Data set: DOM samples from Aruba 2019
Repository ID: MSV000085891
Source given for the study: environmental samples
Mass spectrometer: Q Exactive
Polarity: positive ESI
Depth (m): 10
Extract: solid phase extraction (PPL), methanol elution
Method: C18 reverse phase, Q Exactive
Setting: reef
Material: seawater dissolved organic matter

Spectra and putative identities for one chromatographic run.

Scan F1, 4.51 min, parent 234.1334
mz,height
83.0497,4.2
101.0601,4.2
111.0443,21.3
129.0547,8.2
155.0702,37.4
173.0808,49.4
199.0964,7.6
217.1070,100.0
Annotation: The ion is C10H20NO5+. Estimated probability 1.00.
Assigned peaks: 83.0497 C5H7O+; 101.0601 C5H9O2+; 111.0443 C6H7O2+; 129.0547 C6H9O3+; 155.0702 C8H11O3+ (C2H9NO2 lost); 173.0808 C8H13O4+ (C2H7NO lost); 199.0964 C10H15O4+ (H2O + NH3 lost); 217.1070 C10H17O5+ (NH3 lost)

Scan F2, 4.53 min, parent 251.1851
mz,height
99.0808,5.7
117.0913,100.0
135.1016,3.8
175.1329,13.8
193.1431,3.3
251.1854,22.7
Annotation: C12H27O5+; most likely C12H26O5 as [M+H]+. No structure assigned. Estimated probability 0.99.
Assigned peaks: 99.0808 C6H11O+; 117.0913 C6H13O2+; 175.1329 C9H19O3+ (C3H8O2 lost); 251.1854 precursor

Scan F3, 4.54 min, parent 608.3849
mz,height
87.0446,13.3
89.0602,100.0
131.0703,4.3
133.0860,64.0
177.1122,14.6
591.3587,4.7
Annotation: Level 3: C26H54O14 | [M+NH4]+ | HO-PEG13-OH or isomer | OCCOCCOCCOCCOCCOCCOCCOCCOCCOCCOCCOCCOCCO.
Assigned peaks: 87.0446 C4H7O2+; 89.0602 C4H9O2+; 133.0860 C6H13O3+; 177.1122 C8H17O4+

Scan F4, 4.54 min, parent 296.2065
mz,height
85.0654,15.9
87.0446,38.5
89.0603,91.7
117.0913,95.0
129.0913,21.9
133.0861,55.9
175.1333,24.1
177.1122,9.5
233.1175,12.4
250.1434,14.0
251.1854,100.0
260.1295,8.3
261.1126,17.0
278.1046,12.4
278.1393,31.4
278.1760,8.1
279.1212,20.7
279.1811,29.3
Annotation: C13H30NO6+; most likely C13H26O6 as [M+NH4]+. No structure assigned. Estimated probability 0.97.
Assigned peaks: 85.0654 C5H9O+; 87.0446 C4H7O2+; 89.0603 C4H9O2+; 117.0913 C6H13O2+; 129.0913 C7H13O2+; 133.0861 C6H13O3+; 175.1333 C9H19O3+; 177.1122 C8H17O4+; 251.1854 C12H27O5+ (CH3NO lost); 279.1811 C13H27O6+ (NH3 lost)

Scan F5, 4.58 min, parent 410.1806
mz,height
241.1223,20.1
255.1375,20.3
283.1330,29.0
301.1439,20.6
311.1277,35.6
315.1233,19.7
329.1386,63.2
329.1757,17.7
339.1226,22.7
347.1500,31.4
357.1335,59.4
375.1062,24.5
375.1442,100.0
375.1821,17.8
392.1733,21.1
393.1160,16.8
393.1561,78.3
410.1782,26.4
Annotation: C20H28NO8+; most likely C20H24O8 as [M+NH4]+. No structure assigned. Estimated probability 0.95.
Assigned peaks: 241.1223 C16H17O2+; 255.1375 C17H19O2+; 283.1330 C18H19O3+; 301.1439 C18H21O4+; 311.1277 C19H19O4+ (CH9NO4 lost); 315.1233 C18H19O5+ (C2H9NO3 lost); 329.1386 C19H21O5+ (CH7NO3 lost); 339.1226 C20H19O5+ (H9NO3 lost); 347.1500 C19H23O6+ (CH5NO2 lost); 357.1335 C20H21O6+ (2 H2O + NH3 lost); 375.1442 C20H23O7+ (H2O + NH3 lost); 410.1782 precursor

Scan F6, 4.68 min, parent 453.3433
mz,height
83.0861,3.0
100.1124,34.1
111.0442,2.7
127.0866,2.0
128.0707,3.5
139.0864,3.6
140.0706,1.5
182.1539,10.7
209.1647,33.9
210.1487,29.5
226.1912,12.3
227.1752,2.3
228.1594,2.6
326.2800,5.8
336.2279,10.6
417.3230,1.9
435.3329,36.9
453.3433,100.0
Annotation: The ion is C24H45N4O4+. Class: Lactams. Estimated probability 1.00.
Assigned peaks: 83.0861 C6H11+; 100.1124 C6H14N+; 111.0442 C6H7O2+; 127.0866 C6H11N2O+; 128.0707 C6H10NO2+; 139.0864 C7H11N2O+; 140.0706 C7H10NO2+; 182.1539 C11H20NO+; 209.1647 C12H21N2O+; 210.1487 C12H20NO2+; 226.1912 C12H24N3O+; 227.1752 C12H23N2O2+; 228.1594 C12H22NO3+; 326.2800 C18H36N3O2+; 336.2279 C18H30N3O3+; 417.3230 C24H41N4O2+ (2 H2O lost); 435.3329 C24H43N4O3+ (H2O lost); 453.3433 precursor

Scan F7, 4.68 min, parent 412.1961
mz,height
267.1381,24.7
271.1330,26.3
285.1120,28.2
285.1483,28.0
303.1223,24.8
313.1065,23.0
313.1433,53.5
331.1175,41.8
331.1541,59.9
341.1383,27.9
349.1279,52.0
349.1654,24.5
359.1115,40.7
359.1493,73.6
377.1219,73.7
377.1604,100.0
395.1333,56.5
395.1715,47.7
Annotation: C20H30NO8+; most likely C20H26O8 as [M+NH4]+. No structure assigned. Estimated probability 0.98.
Assigned peaks: 267.1381 C18H19O2+; 271.1330 C17H19O3+; 285.1120 C17H17O4+; 285.1483 C18H21O3+; 303.1223 C17H19O5+; 313.1065 C18H17O5+ (C2H13NO3 lost); 313.1433 C19H21O4+ (CH9NO4 lost); 331.1175 C18H19O6+ (C2H11NO2 lost); 331.1541 C19H23O5+ (CH7NO3 lost); 341.1383 C20H21O5+ (H9NO3 lost); 349.1279 C18H21O7+ (C2H9NO lost); 349.1654 C19H25O6+ (CH5NO2 lost); 359.1493 C20H23O6+ (2 H2O + NH3 lost); 377.1604 C20H25O7+ (H2O + NH3 lost); 395.1715 C20H27O8+ (NH3 lost)

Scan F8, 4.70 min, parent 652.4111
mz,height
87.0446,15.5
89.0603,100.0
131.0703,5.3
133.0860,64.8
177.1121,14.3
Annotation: Formula C28H58O15, ion [M+NH4]+. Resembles HO-PEG14-OH (C(COCCOCCOCCOCCOCCOCCO)OCCOCCOCCOCCOCCOCCOCCO) but not peak for peak; possibly an isomer.
Assigned peaks: 87.0446 C4H7O2+; 89.0603 C4H9O2+; 131.0703 C6H11O3+; 133.0860 C6H13O3+; 177.1121 C8H17O4+

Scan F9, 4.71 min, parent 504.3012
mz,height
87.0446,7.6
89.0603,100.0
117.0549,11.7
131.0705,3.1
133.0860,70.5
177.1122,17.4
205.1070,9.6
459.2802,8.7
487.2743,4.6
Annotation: C21H46NO12+; most likely C21H42O12 as [M+NH4]+. No structure assigned. Estimated probability 0.98.
Assigned peaks: 87.0446 C4H7O2+; 89.0603 C4H9O2+; 117.0549 C5H9O3+; 133.0860 C6H13O3+; 177.1122 C8H17O4+; 205.1070 C9H17O5+; 459.2802 C20H43O11+ (CH3NO lost); 487.2743 C21H43O12+ (NH3 lost)
Chance of each structure for C21H42O12 [M+NH4]+: O=C(O)CCOCCOCCOCCOCCOCCOCCOCCOCCOCCO, p=15%; COC(=O)COCCOCCOCCOCCOCCOCCOCCOCCOCCO, p=7%; other, p=78%

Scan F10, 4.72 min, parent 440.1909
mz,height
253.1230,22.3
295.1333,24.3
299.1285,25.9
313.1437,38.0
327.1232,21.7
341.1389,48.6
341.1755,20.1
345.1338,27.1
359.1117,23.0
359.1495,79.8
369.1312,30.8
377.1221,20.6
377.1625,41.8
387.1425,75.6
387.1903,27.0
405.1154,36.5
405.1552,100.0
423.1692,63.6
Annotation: The ion is C21H30NO9+. Estimated probability 0.99.
Assigned peaks: 295.1333 C19H19O3+; 299.1285 C18H19O4+; 313.1437 C19H21O4+; 327.1232 C19H19O5+; 341.1389 C20H21O5+ (CH9NO4 lost); 345.1338 C19H21O6+ (C2H9NO3 lost); 359.1495 C20H23O6+ (CH7NO3 lost); 387.1903 C18H29NO8+•; 405.1552 C21H25O8+ (H2O + NH3 lost)

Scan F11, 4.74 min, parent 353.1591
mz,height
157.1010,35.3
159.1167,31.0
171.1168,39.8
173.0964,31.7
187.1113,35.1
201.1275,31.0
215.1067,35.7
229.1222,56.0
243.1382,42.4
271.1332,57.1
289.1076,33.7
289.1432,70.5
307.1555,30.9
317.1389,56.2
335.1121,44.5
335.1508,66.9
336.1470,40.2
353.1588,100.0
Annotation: C18H25O7+; most likely C18H24O7 as [M+H]+. No structure assigned. Estimated probability 0.96.
Assigned peaks: 157.1010 C12H13+; 159.1167 C12H15+; 171.1168 C13H15+; 173.0964 C12H13O+; 187.1113 C13H15O+; 201.1275 C14H17O+; 215.1067 C14H15O2+; 229.1222 C15H17O2+; 243.1382 C16H19O2+; 271.1332 C17H19O3+ (CH6O4 lost); 289.1076 C16H17O5+ (C2H8O2 lost); 289.1432 C17H21O4+ (CH2O2 + H2O lost); 317.1389 C18H21O5+ (2 H2O lost); 353.1588 precursor

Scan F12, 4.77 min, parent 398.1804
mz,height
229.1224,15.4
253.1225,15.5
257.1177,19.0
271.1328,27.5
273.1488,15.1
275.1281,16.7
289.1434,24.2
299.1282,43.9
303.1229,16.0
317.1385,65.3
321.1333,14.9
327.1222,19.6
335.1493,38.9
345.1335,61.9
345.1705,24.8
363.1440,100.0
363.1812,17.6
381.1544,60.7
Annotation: C19H28NO8+; most likely C19H24O8 as [M+NH4]+. No structure assigned. Estimated probability 0.98.
Assigned peaks: 229.1224 C15H17O2+; 253.1225 C17H17O2+; 257.1177 C16H17O3+; 271.1328 C17H19O3+; 273.1488 C17H21O3+; 275.1281 C16H19O4+; 289.1434 C17H21O4+; 299.1282 C18H19O4+ (CH9NO4 lost); 303.1229 C17H19O5+ (C2H9NO3 lost); 317.1385 C18H21O5+ (CH7NO3 lost); 321.1333 C17H21O6+ (C2H7NO2 lost); 327.1222 C19H19O5+ (H9NO3 lost); 335.1493 C18H23O6+ (CH5NO2 lost); 345.1335 C19H21O6+ (2 H2O + NH3 lost); 363.1440 C19H23O7+ (H2O + NH3 lost); 381.1544 C19H25O8+ (NH3 lost)

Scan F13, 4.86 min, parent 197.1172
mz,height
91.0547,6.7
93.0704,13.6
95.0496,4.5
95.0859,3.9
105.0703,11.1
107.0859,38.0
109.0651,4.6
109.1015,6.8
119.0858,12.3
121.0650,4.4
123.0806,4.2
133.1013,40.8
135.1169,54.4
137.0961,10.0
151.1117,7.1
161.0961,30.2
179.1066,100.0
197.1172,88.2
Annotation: [M+H]+, C11H16O3, C1C(O)CC(C)(C)C2=CC(=O)OC12C, Loliolide [level 2]. Compound class: Organoheterocyclic compounds / Benzofurans.
Assigned peaks: 91.0547 C7H7+; 93.0704 C7H9+; 95.0496 C6H7O+; 95.0859 C7H11+; 105.0703 C8H9+ (C3H8O3 lost); 107.0859 C8H11+ (C3H6O3 lost); 109.0651 C7H9O+ (C4H8O2 lost); 109.1015 C8H13+ (C3H4O3 lost); 119.0858 C9H11+ (C2H6O3 lost); 121.0650 C8H9O+ (C3H8O2 lost); 123.0806 C8H11O+ (C3H6O2 lost); 133.1013 C10H13+ (CH2O2 + H2O lost); 135.1169 C10H15+ (CH2O3 lost); 137.0961 C9H13O+ (C2H4O2 lost); 151.1117 C10H15O+ (CH2O2 lost); 161.0961 C11H13O+ (2 H2O lost); 179.1066 C11H15O2+ (H2O lost); 197.1172 precursor

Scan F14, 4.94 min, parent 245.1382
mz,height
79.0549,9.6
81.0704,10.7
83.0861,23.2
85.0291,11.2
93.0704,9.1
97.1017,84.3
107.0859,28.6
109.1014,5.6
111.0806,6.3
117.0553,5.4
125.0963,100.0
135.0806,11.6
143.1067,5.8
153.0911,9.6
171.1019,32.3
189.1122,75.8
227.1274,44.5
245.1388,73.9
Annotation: The ion is C12H21O5+. Estimated probability 0.98.
Assigned peaks: 79.0549 C6H7+; 81.0704 C6H9+; 83.0861 C6H11+; 85.0291 C4H5O2+; 93.0704 C7H9+; 97.1017 C7H13+; 107.0859 C8H11+; 109.1014 C8H13+; 111.0806 C7H11O+; 117.0553 C5H9O3+; 125.0963 C8H13O+; 135.0806 C9H11O+; 143.1067 C8H15O2+; 153.0911 C9H13O2+ (C3H8O3 lost); 171.1019 C9H15O3+ (C3H6O2 lost); 189.1122 C9H17O4+ (C3H4O lost); 227.1274 C12H19O4+ (H2O lost); 245.1388 precursor

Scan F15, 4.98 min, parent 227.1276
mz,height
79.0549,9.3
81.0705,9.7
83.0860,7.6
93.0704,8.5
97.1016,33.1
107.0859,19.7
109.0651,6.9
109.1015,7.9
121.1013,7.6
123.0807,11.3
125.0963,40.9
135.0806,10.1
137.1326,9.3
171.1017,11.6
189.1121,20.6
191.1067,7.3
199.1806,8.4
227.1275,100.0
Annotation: The ion is C12H19O4+. Estimated probability 1.00.
Assigned peaks: 79.0549 C6H7+; 81.0705 C6H9+; 83.0860 C6H11+; 93.0704 C7H9+; 97.1016 C7H13+; 107.0859 C8H11+; 109.0651 C7H9O+; 109.1015 C8H13+; 121.1013 C9H13+; 123.0807 C8H11O+; 125.0963 C8H13O+; 135.0806 C9H11O+ (C3H8O3 lost); 137.1326 C10H17+ (C2H2O4 lost); 171.1017 C9H15O3+ (C3H4O lost); 189.1121 C9H17O4+ (C3H2 lost); 191.1067 C12H15O2+ (2 H2O lost); 227.1275 precursor

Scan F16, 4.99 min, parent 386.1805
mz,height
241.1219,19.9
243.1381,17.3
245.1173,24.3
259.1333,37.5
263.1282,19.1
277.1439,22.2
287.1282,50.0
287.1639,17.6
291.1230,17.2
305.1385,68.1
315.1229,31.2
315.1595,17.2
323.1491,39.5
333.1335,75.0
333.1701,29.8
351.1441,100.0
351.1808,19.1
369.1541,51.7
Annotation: C18H28NO8+; most likely C18H24O8 as [M+NH4]+. No structure assigned. Estimated probability 0.99.
Assigned peaks: 241.1219 C16H17O2+; 243.1381 C16H19O2+; 245.1173 C15H17O3+; 259.1333 C16H19O3+; 263.1282 C15H19O4+; 277.1439 C16H21O4+; 287.1282 C17H19O4+ (CH9NO4 lost); 291.1230 C16H19O5+ (C2H9NO3 lost); 305.1385 C17H21O5+ (CH7NO3 lost); 315.1229 C18H19O5+ (H9NO3 lost); 323.1491 C17H23O6+ (CH5NO2 lost); 333.1335 C18H21O6+ (2 H2O + NH3 lost); 351.1441 C18H23O7+ (H2O + NH3 lost); 369.1541 C18H25O8+ (NH3 lost)

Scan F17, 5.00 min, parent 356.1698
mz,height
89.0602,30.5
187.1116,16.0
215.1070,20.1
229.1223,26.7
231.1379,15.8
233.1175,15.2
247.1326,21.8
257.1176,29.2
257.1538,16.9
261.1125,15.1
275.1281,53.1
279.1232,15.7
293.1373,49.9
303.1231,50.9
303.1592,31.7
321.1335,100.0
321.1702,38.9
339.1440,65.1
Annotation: C17H26NO7+; most likely C17H22O7 as [M+NH4]+. No structure assigned. Estimated probability 0.97.
Assigned peaks: 89.0602 C4H9O2+; 187.1116 C13H15O+; 215.1070 C14H15O2+; 229.1223 C15H17O2+; 231.1379 C15H19O2+; 233.1175 C14H17O3+; 247.1326 C15H19O3+; 257.1176 C16H17O3+ (CH9NO4 lost); 261.1125 C15H17O4+ (C2H9NO3 lost); 275.1281 C16H19O4+ (CH7NO3 lost); 279.1232 C15H19O5+ (C2H7NO2 lost); 303.1231 C17H19O5+ (2 H2O + NH3 lost); 321.1335 C17H21O6+ (H2O + NH3 lost); 339.1440 C17H23O7+ (NH3 lost)

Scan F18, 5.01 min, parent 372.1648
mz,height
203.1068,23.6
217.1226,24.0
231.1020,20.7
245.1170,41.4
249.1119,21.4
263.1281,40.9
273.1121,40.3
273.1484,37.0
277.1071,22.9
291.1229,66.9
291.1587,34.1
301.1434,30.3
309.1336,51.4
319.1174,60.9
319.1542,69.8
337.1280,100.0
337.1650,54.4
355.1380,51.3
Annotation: C17H26NO8+; most likely C17H22O8 as [M+NH4]+. No structure assigned. Estimated probability 0.95.
Assigned peaks: 203.1068 C13H15O2+; 217.1226 C14H17O2+; 231.1020 C14H15O3+; 245.1170 C15H17O3+; 249.1119 C14H17O4+; 263.1281 C15H19O4+; 273.1121 C16H17O4+ (CH9NO4 lost); 277.1071 C15H17O5+ (C2H9NO3 lost); 291.1229 C16H19O5+ (CH7NO3 lost); 309.1336 C16H21O6+ (CH5NO2 lost); 319.1174 C17H19O6+ (2 H2O + NH3 lost); 337.1280 C17H21O7+ (H2O + NH3 lost)

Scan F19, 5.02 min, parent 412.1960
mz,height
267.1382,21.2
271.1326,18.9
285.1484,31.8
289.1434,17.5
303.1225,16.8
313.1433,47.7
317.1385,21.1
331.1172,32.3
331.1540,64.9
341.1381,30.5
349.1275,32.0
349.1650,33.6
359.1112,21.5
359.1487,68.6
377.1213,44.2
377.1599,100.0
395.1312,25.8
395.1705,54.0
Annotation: C20H30NO8+; most likely C20H26O8 as [M+NH4]+. No structure assigned. Estimated probability 0.96.
Assigned peaks: 267.1382 C18H19O2+; 271.1326 C17H19O3+; 285.1484 C18H21O3+; 289.1434 C17H21O4+; 303.1225 C17H19O5+; 313.1433 C19H21O4+ (CH9NO4 lost); 317.1385 C18H21O5+ (C2H9NO3 lost); 331.1172 C18H19O6+ (C2H11NO2 lost); 331.1540 C19H23O5+ (CH7NO3 lost); 341.1381 C20H21O5+ (H9NO3 lost); 349.1650 C19H25O6+ (CH5NO2 lost); 359.1487 C20H23O6+ (2 H2O + NH3 lost); 377.1599 C20H25O7+ (H2O + NH3 lost); 395.1705 C20H27O8+ (NH3 lost)

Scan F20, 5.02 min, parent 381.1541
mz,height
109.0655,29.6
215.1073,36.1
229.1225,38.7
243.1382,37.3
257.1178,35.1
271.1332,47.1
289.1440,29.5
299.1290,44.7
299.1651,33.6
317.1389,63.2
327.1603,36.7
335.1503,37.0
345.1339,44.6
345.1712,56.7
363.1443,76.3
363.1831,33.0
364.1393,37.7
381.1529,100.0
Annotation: C19H25O8+; most likely C19H24O8 as [M+H]+. No structure assigned. Estimated probability 0.91.
Assigned peaks: 109.0655 C7H9O+; 215.1073 C14H15O2+; 229.1225 C15H17O2+; 243.1382 C16H19O2+; 257.1178 C16H17O3+; 271.1332 C17H19O3+; 289.1440 C17H21O4+ (C2H4O4 lost); 299.1290 C18H19O4+ (CH6O4 lost); 317.1389 C18H21O5+ (CH2O2 + H2O lost); 335.1503 C18H23O6+ (CH2O2 lost); 345.1339 C19H21O6+ (2 H2O lost); 363.1443 C19H23O7+ (H2O lost); 381.1529 precursor

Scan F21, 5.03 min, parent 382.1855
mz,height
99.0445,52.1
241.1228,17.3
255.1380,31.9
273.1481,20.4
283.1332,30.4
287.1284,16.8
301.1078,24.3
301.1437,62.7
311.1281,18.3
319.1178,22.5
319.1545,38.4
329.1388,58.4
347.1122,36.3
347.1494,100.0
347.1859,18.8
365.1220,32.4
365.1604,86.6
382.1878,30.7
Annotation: C19H28NO7+; most likely C19H24O7 as [M+NH4]+. No structure assigned. Estimated probability 0.96.
Assigned peaks: 99.0445 C5H7O2+; 241.1228 C16H17O2+; 255.1380 C17H19O2+; 273.1481 C17H21O3+; 283.1332 C18H19O3+ (CH9NO4 lost); 287.1284 C17H19O4+ (C2H9NO3 lost); 301.1078 C17H17O5+ (C2H11NO2 lost); 301.1437 C18H21O4+ (CH7NO3 lost); 311.1281 C19H19O4+ (H9NO3 lost); 319.1178 C17H19O6+ (C2H9NO lost); 319.1545 C18H23O5+ (CH5NO2 lost); 329.1388 C19H21O5+ (2 H2O + NH3 lost); 347.1494 C19H23O6+ (H2O + NH3 lost); 365.1604 C19H25O7+ (NH3 lost); 382.1878 precursor

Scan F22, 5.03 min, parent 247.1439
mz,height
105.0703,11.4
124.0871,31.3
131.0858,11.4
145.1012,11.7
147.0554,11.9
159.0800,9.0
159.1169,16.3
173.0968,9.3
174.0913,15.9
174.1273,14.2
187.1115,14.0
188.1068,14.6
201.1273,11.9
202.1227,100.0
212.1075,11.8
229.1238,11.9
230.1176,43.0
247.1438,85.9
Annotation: The ion is C14H19N2O2+. Estimated probability 1.00.
Assigned peaks: 105.0703 C8H9+; 131.0858 C10H11+; 145.1012 C11H13+; 147.0554 C8H7N2O+; 159.0800 C11H11O+ (C3H8N2O lost); 159.1169 C12H15+ (C2H4N2O2 lost); 173.0968 C12H13O+ (C2H6N2O lost); 174.0913 C11H12NO+ (C3H7NO lost); 174.1273 C12H16N+ (C2H3NO2 lost); 187.1115 C13H15O+ (CH4N2O lost); 188.1068 C12H14NO+ (C2H5NO lost); 202.1227 C13H16NO+ (CH3NO lost); 212.1075 C14H14NO+ (H2O + NH3 lost); 230.1176 C14H16NO2+ (NH3 lost); 247.1438 precursor

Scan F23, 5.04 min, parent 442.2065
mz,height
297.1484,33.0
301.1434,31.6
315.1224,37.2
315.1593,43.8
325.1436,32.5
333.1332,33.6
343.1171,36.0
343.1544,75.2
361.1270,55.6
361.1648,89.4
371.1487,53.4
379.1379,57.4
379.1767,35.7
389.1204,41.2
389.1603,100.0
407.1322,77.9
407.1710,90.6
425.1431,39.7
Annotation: C21H32NO9+; most likely C21H28O9 as [M+NH4]+. No structure assigned. Estimated probability 0.97.
Assigned peaks: 297.1484 C19H21O3+; 301.1434 C18H21O4+; 315.1224 C18H19O5+; 315.1593 C19H23O4+; 325.1436 C20H21O4+; 333.1332 C18H21O6+; 343.1171 C19H19O6+ (C2H13NO3 lost); 343.1544 C20H23O5+ (CH9NO4 lost); 361.1648 C20H25O6+ (CH7NO3 lost); 371.1487 C21H23O6+ (H9NO3 lost); 379.1767 C20H27O7+ (CH5NO2 lost); 389.1603 C21H25O7+ (2 H2O + NH3 lost); 407.1710 C21H27O8+ (H2O + NH3 lost)

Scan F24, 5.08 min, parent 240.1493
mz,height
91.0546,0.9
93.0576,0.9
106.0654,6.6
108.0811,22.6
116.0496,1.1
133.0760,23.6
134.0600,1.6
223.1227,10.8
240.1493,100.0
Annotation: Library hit: Ditolylguanidine; C15H17N3; [M+H]+; c1(NC(=N)Nc2ccccc2C)ccccc1C. Stereochemistry is not determined. (Benzene and substituted derivatives).
Assigned peaks: 91.0546 C7H7+; 106.0654 C7H8N+; 108.0811 C7H10N+; 116.0496 C8H6N+; 133.0760 C8H9N2+; 223.1227 C15H15N2+ (NH3 lost); 240.1493 precursor

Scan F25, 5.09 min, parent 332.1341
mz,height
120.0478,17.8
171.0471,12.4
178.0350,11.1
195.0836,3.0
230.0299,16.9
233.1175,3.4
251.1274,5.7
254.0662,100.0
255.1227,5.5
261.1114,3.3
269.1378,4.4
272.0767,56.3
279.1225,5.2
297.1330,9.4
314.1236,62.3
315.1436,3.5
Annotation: Ion C14H22NO8+; neutral C14H21NO8, RDBE 5; structure open.
Assigned peaks: 178.0350 C5H8NO6+; 230.0299 C8H8NO7+; 254.0662 C11H12NO6+ (C3H10O2 lost); 255.1227 C13H19O5+ (CH3NO3 lost); 272.0767 C11H14NO7+ (C3H8O lost); 314.1236 C14H20NO7+ (H2O lost)

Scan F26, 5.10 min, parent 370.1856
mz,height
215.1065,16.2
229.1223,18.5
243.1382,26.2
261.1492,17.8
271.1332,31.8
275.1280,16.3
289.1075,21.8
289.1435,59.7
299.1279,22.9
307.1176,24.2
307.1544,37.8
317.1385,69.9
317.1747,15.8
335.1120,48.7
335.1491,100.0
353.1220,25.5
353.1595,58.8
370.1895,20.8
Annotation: C18H28NO7+; most likely C18H24O7 as [M+NH4]+. No structure assigned. Estimated probability 0.99.
Assigned peaks: 229.1223 C15H17O2+; 243.1382 C16H19O2+; 261.1492 C16H21O3+; 271.1332 C17H19O3+ (CH9NO4 lost); 275.1280 C16H19O4+ (C2H9NO3 lost); 289.1075 C16H17O5+ (C2H11NO2 lost); 289.1435 C17H21O4+ (CH7NO3 lost); 299.1279 C18H19O4+ (H9NO3 lost); 307.1176 C16H19O6+ (C2H9NO lost); 307.1544 C17H23O5+ (CH5NO2 lost); 317.1385 C18H21O5+ (2 H2O + NH3 lost); 335.1491 C18H23O6+ (H2O + NH3 lost); 353.1595 C18H25O7+ (NH3 lost); 370.1895 precursor

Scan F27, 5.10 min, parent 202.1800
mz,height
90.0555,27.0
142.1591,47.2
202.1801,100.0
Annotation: C11H24NO2+; most likely C11H23NO2 as [M+H]+. No structure assigned. Class: Carboxylic acids and derivatives. Estimated probability 0.97.
Assigned peaks: 90.0555 C3H8NO2+; 142.1591 C9H20N+ (C2H4O2 lost); 202.1801 precursor

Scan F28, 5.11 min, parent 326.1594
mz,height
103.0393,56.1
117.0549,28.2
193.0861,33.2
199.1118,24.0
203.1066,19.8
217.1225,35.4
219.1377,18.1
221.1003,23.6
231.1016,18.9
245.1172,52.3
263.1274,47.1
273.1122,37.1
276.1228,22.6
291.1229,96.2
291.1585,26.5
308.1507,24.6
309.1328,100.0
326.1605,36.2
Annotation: The ion is C16H24NO6+. Estimated probability 1.00.
Assigned peaks: 103.0393 C4H7O3+; 117.0549 C5H9O3+; 193.0861 C11H13O3+; 199.1118 C14H15O+; 203.1066 C13H15O2+; 217.1225 C14H17O2+; 219.1377 C14H19O2+; 231.1016 C14H15O3+ (C2H9NO3 lost); 245.1172 C15H17O3+ (CH7NO3 lost); 263.1274 C15H19O4+ (CH5NO2 lost); 273.1122 C16H17O4+ (2 H2O + NH3 lost); 276.1228 C15H18NO4+ (CH6O2 lost); 291.1229 C16H19O5+ (H2O + NH3 lost); 309.1328 C16H21O6+ (NH3 lost); 326.1605 precursor

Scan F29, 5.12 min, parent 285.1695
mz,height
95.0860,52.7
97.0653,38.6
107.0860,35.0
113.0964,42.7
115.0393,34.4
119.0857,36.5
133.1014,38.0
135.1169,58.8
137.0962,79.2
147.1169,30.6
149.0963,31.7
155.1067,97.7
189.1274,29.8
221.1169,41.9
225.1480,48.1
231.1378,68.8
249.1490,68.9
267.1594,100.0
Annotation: C15H25O5+; most likely C15H24O5 as [M+H]+. No structure assigned. Estimated probability 0.85.
Assigned peaks: 95.0860 C7H11+; 97.0653 C6H9O+; 107.0860 C8H11+; 113.0964 C7H13O+; 115.0393 C5H7O3+; 119.0857 C9H11+; 133.1014 C10H13+; 135.1169 C10H15+; 137.0962 C9H13O+; 147.1169 C11H15+; 149.0963 C10H13O+; 155.1067 C9H15O2+; 189.1274 C13H17O+ (C2H8O4 lost); 221.1169 C13H17O3+ (C2H8O2 lost); 225.1480 C13H21O3+ (C2H4O2 lost); 231.1378 C15H19O2+ (3 H2O lost); 249.1490 C15H21O3+ (2 H2O lost); 267.1594 C15H23O4+ (H2O lost)
